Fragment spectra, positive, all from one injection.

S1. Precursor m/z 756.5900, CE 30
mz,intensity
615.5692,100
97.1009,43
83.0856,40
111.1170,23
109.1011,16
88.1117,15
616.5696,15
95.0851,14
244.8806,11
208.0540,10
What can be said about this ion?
Ion C43H83NO7P+, likely [M+H]+ of C43H82NO7P; structure open. Class: Glycerophospholipids. Elutes at 942 s.
Peak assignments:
  83.0856 = C6H11+
  88.1117 = C5H14N+
  95.0851 = C7H11+
  97.1009 = C7H13+
  109.1011 = C8H13+
  111.1170 = C8H15+
  615.5692 = C41H75O3+

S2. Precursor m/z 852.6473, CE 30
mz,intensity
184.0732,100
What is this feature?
Ion formula C49H91NO8P+; adduct and structure open. Class: Glycerophospholipids. Elutes at 944 s.
Peak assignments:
  184.0732 = C5H15NO4P+

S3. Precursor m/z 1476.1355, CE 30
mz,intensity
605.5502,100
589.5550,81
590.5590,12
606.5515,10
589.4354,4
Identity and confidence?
No confident match or formula. Elutes at 946 s.

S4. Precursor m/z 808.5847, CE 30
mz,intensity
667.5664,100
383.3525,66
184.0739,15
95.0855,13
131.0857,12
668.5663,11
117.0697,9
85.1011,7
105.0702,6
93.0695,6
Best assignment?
Ion formula C46H83NO8P+; adduct and structure open. Class: Glycerophospholipids. Elutes at 948 s.
Peak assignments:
  85.1011 = C6H13+
  93.0695 = C7H9+
  95.0855 = C7H11+
  105.0702 = C8H9+
  117.0697 = C9H9+
  131.0857 = C10H11+
  184.0739 = C5H15NO4P+
  667.5664 = C44H75O4+

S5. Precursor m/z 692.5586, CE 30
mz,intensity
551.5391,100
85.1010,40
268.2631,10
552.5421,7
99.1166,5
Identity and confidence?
Ion formula C38H79NO7P+; adduct and structure open. Class: Glycerophospholipids. Elutes at 949 s.
Peak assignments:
  85.1010 = C6H13+
  99.1166 = C7H15+
  268.2631 = C17H34NO+
  551.5391 = C36H71O3+

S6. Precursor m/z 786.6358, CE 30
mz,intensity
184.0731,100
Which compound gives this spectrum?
Ion C45H89NO7P+, likely [M+H]+ of C45H88NO7P; structure open. Class: Glycerophospholipids. Elutes at 951 s.
Peak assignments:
  184.0731 = C5H15NO4P+

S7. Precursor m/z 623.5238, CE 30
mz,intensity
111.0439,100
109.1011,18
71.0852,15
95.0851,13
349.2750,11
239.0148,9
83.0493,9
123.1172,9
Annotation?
Tentative composition C38H71O6+. Elutes at 952 s.
Peak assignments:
  71.0852 = C5H11+
  83.0493 = C5H7O+
  95.0851 = C7H11+
  109.1011 = C8H13+
  111.0439 = C6H7O2+
  123.1172 = C9H15+

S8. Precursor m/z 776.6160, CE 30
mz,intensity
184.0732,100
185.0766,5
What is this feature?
PC 35:0, C43H86NO8P, [M+H]+; phosphatidylcholine by its class-specific fragments. Elutes at 952 s.
Peak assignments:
  184.0732 = C5H15NO4P+

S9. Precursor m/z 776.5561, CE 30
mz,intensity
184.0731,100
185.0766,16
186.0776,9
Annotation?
Ion formula C43H80NNaO7P+; adduct and structure open. Class: Glycerophospholipids. Another ion of the same compound would help confirm this. Elutes at 956 s.

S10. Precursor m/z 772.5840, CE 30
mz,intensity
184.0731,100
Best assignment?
Tentative composition C43H83NO8P+. Elutes at 959 s.
Peak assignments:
  184.0731 = C5H15NO4P+

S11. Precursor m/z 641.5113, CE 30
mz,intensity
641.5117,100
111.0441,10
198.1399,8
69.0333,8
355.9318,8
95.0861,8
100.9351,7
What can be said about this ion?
Tentative composition C39H70NaO5+. Elutes at 960 s.
Peak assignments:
  69.0333 = C4H5O+
  95.0861 = C7H11+
  111.0441 = C6H7O2+
  198.1399 = C15H18+•
  641.5117 = precursor

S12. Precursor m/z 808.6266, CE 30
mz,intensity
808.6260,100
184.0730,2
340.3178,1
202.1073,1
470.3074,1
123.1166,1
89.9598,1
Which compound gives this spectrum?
Unassigned. Elutes at 962 s.

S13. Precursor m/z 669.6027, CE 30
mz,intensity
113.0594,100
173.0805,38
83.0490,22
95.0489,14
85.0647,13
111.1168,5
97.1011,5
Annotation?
Ion C41H81O6+, likely [M+H]+ of C41H80O6; structure open. Elutes at 966 s.
Peak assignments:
  83.0490 = C5H7O+
  85.0647 = C5H9O+
  95.0489 = C6H7O+
  97.1011 = C7H13+
  111.1168 = C8H15+
  113.0594 = C6H9O2+
  173.0805 = C8H13O4+

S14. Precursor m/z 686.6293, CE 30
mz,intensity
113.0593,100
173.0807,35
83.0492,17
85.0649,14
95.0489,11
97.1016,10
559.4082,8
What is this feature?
Tentative composition C41H84NO6+. Another ion of the same compound would help confirm this. Elutes at 966 s.
Peak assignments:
  83.0492 = C5H7O+
  85.0649 = C5H9O+
  95.0489 = C6H7O+
  97.1016 = C7H13+
  113.0593 = C6H9O2+
  173.0807 = C8H13O4+

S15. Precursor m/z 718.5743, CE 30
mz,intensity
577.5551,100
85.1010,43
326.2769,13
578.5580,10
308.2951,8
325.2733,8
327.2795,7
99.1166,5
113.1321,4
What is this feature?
Ion formula C40H81NO7P+; adduct and structure open. Class: Glycerophospholipids. Elutes at 967 s.
Peak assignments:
  85.1010 = C6H13+
  99.1166 = C7H15+
  113.1321 = C8H17+
  308.2951 = C20H38NO+
  325.2733 = C20H37O3+
  577.5551 = C38H73O3+

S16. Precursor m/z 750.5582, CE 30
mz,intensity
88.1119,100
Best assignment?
Not annotated. Elutes at 968 s.

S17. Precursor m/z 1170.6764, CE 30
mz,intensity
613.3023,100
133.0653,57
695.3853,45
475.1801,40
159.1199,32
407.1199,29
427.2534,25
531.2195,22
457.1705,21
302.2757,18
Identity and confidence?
Unknown. Elutes at 968 s.

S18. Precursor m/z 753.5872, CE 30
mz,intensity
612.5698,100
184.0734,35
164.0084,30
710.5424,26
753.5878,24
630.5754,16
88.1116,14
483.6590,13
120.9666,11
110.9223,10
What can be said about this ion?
Ion formula C41H83N2NaO6P+; adduct and structure open. Class: Organic phosphoric acids and derivatives. Elutes at 976 s.
Peak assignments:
  88.1116 = C5H14N+
  164.0084 = C2H8NNaO4P+
  753.5878 = precursor

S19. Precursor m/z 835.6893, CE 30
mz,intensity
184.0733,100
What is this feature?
Ion formula C46H96N2O8P+; adduct and structure open. Class: Glycerophospholipids. Elutes at 981 s.
Peak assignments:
  184.0733 = C5H15NO4P+

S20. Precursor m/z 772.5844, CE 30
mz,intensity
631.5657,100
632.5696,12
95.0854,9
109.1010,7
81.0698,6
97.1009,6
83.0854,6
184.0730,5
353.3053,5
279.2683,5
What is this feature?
Level 3: PE 38:2 | C43H82NO8P | [M+H]+. Elutes at 981 s.
Peak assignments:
  81.0698 = C6H9+
  83.0854 = C6H11+
  95.0854 = C7H11+
  97.1009 = C7H13+
  109.1010 = C8H13+
  279.2683 = C19H35O+
  353.3053 = C22H41O3+
  631.5657 = C41H75O4+

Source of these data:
Source: Caenorhabditis elegans
Instrument: Thermo Orbitrap ID-X Tribrid
This injection: time: day 1 adult; method: positive mode lipidomics, C18; medium: NGM plates with OP50, 51 mM NaCl; genotype: osm-8(dr170) mutant; material: whole worms (day 1 adults); chromatography: Reversed phase; Thermo Accucore Vanquish C18+ UHPLC (100 x 2.1mm, 1.5um)
Project: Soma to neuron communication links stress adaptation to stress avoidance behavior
